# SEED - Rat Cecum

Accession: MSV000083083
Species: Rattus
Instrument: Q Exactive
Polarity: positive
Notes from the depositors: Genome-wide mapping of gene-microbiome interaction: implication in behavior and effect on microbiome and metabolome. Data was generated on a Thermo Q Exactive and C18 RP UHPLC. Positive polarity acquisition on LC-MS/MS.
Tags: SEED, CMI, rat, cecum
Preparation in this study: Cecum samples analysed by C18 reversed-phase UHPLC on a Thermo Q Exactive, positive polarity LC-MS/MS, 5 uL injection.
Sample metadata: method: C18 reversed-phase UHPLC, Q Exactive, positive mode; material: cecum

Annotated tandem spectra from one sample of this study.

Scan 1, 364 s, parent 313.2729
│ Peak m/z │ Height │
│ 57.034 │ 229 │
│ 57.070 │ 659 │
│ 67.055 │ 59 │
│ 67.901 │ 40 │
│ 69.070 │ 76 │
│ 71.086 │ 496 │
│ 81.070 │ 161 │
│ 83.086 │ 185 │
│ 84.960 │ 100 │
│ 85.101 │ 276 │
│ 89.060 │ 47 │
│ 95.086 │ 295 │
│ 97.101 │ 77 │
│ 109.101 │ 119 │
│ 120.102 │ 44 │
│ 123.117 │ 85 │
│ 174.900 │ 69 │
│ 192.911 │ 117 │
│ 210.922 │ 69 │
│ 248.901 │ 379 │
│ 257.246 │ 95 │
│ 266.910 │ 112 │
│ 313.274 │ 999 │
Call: Ion formula C19H37O3+; adduct and structure open. Possibly formed in the source. Estimated probability 1.00.
Fragment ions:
m/z 57.034 C3H5O+
m/z 57.070 C4H9+
m/z 67.055 C5H7+
m/z 69.070 C5H9+
m/z 71.086 C5H11+
m/z 81.070 C6H9+
m/z 83.086 C6H11+
m/z 85.101 C6H13+
m/z 95.086 C7H11+
m/z 97.101 C7H13+
m/z 109.101 C8H13+
m/z 123.117 C9H15+
m/z 313.274 C19H37O3+ precursor

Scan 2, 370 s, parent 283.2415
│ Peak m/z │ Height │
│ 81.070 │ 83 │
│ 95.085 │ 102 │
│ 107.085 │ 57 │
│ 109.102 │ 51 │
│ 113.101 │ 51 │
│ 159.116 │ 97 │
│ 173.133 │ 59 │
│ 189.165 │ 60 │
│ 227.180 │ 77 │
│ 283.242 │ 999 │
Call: Ion formula C21H31+; adduct and structure open. Estimated probability 0.99.
Fragment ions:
m/z 81.070 C6H9+
m/z 95.085 C7H11+
m/z 107.085 C8H11+
m/z 109.102 C8H13+
m/z 159.116 C12H15+
m/z 173.133 C13H17+
m/z 227.180 C17H23+
m/z 283.242 C21H31+ precursor

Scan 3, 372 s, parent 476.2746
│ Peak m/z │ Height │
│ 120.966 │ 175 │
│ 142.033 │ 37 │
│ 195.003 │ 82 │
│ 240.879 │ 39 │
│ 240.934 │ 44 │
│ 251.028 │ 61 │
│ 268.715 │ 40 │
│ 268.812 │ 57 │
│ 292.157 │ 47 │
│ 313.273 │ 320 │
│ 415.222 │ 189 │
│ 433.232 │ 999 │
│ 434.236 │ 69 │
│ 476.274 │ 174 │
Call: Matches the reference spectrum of LPE 16:0: C21H44NO7P, ion [M+Na]+.
Fragment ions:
m/z 195.003 C3H9NaO6P+
m/z 313.273 C19H37O3+
m/z 415.222 C19H37NaO6P+
m/z 433.232 C19H39NaO7P+
m/z 476.274 C21H44NNaO7P+ precursor

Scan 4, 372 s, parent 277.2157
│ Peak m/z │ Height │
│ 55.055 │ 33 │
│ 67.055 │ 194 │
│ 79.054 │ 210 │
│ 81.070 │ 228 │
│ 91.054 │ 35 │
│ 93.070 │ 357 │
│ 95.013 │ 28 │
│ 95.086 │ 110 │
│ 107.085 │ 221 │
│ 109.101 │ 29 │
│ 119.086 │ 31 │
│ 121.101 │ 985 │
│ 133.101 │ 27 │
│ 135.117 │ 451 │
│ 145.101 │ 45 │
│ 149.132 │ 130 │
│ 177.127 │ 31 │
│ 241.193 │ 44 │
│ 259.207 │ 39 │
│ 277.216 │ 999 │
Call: Ion formula C18H29O2+; adduct and structure open. Class: Fatty Acyls. Estimated probability 1.00.
Fragment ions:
m/z 67.055 C5H7+
m/z 79.054 C6H7+
m/z 81.070 C6H9+
m/z 93.070 C7H9+
m/z 95.086 C7H11+
m/z 107.085 C8H11+
m/z 121.101 C9H13+
m/z 135.117 C10H15+
m/z 145.101 C11H13+
m/z 149.132 C11H17+
m/z 277.216 C18H29O2+ precursor

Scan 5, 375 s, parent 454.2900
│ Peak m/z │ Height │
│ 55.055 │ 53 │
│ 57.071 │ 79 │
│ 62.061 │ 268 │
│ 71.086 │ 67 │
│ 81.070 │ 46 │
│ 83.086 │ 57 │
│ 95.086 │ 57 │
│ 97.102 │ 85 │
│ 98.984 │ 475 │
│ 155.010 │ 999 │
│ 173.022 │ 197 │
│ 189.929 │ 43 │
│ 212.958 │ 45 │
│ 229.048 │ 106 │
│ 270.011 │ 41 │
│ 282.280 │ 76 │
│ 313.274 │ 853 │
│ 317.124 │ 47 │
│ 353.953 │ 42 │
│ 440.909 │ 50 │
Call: LPE 16:0, C21H44NO7P, [M+H]+; lysophosphatidylethanolamine by its class-specific fragments. Branching and the place of the chain on the backbone are not determined.
Fragment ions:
m/z 55.055 C4H7+
m/z 57.071 C4H9+
m/z 62.061 C2H8NO+
m/z 71.086 C5H11+
m/z 81.070 C6H9+
m/z 83.086 C6H11+
m/z 95.086 C7H11+
m/z 97.102 C7H13+
m/z 98.984 H4O4P+
m/z 155.010 C3H8O5P+
m/z 173.022 C3H10O6P+
m/z 229.048 C6H14O7P+
m/z 282.280 C18H36NO+
m/z 313.274 C19H37O3+

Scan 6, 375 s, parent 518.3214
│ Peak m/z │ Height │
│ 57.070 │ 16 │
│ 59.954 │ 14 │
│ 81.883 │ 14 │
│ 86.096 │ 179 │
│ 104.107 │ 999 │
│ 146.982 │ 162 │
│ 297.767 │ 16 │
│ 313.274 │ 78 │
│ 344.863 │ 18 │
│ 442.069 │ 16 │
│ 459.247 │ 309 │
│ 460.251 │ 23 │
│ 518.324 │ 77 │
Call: LPC 16:0, C24H50NO7P, [M+Na]+ (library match).
Fragment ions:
m/z 57.070 C4H9+
m/z 86.096 C5H12N+
m/z 104.107 C5H14NO+
m/z 146.982 C2H5NaO4P+
m/z 313.274 C19H37O3+
m/z 459.247 C21H41NaO7P+
m/z 518.324 C24H50NNaO7P+ precursor

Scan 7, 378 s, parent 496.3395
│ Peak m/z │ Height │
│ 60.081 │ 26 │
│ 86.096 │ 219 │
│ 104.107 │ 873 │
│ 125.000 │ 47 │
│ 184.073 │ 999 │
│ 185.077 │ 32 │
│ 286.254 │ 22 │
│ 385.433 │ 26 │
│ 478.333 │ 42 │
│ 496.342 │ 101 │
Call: Level 3: LPC 16:0 | C24H50NO7P | [M+H]+. The spectrum gives chain length, not branching or attachment site.
Fragment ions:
m/z 86.096 C5H12N+
m/z 104.107 C5H14NO+
m/z 125.000 C2H6O4P+
m/z 184.073 C5H15NO4P+
m/z 496.342 C24H51NO7P+ precursor

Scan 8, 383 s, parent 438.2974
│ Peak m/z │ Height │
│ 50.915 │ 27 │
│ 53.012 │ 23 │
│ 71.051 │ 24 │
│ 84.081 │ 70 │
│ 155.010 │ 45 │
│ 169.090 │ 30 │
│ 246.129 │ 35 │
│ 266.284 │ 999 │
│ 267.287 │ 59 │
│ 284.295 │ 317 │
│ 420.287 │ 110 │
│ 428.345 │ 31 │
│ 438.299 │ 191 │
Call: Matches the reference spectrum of LPE O-16:1: C21H44NO6P, ion [M+H]+. The chain is known only by its carbons and double bonds.
Fragment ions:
m/z 84.081 C5H10N+
m/z 155.010 C3H8O5P+
m/z 266.284 C18H36N+
m/z 284.295 C18H38NO+
m/z 420.287 C21H43NO5P+
m/z 438.299 C21H45NO6P+ precursor
